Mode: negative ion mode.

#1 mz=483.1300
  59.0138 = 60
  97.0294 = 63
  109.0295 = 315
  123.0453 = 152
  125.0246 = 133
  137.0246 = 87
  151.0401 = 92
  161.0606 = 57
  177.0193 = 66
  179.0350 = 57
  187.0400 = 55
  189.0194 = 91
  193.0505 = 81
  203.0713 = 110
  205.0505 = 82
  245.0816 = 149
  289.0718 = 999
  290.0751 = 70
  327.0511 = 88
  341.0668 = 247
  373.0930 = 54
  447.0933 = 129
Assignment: Fragments: 289.0718 C15H13O6-, 109.0295 C6H5O2-. C25H23O10-; most likely C25H24O10 as [M-H]-. No structure assigned. Likely class: Flavonoids. Estimated probability 0.99. Energy setting: 27.5.

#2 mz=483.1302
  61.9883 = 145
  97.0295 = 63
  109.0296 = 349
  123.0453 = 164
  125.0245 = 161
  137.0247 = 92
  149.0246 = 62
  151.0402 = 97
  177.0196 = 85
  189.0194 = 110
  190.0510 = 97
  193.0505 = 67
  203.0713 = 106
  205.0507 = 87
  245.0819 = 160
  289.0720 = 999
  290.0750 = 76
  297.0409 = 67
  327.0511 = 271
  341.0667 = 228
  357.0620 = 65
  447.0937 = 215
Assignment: Assigned ions: 341.0667 C18H13O7-, 327.0511 C17H11O7-, 289.0720 C15H13O6-, 109.0296 C6H5O2-. Ion formula C25H23O10-; adduct and structure open. Estimated probability 1.00. Energy setting: 27.5.

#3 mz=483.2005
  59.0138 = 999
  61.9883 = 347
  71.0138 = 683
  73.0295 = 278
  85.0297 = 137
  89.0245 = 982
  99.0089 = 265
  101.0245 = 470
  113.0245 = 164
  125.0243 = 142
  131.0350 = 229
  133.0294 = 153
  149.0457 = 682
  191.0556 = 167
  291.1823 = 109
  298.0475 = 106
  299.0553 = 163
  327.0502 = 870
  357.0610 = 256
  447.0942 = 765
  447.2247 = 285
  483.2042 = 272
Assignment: Fragment formulas: 327.0502 C11H16ClO9-, 89.0245 C3H5O3-, 71.0138 C3H3O2-, 59.0138 C2H3O2-. Ion formula C21H36ClO10-; adduct and structure open. Estimated probability 0.97. Energy setting: 27.5.

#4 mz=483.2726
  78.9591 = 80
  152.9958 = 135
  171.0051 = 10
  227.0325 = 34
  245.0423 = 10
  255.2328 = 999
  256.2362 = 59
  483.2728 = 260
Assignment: Fragment formulas: 255.2328 C16H31O2-, 152.9958 C3H6O5P-, 78.9591 O3P-. Level 3: LPG 16:0 | C22H45O9P | [M-H]-. The spectrum gives chain length, not branching or attachment site. Energy setting: 27.5.

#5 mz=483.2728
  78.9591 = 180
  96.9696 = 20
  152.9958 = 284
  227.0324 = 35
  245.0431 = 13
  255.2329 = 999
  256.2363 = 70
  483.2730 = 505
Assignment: Fragment formulas: 255.2329 C16H31O2-, 152.9958 C3H6O5P-. Lipid: LPG 16:0 (C22H45O9P, [M-H]-). Energy setting: 27.5.

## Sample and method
Source given for the study: Tamarindus indica
Mass spectrometer: Q Exactive
Project: Reference metabolome of Tamarindus indica, several tissues, redundant spectra removed
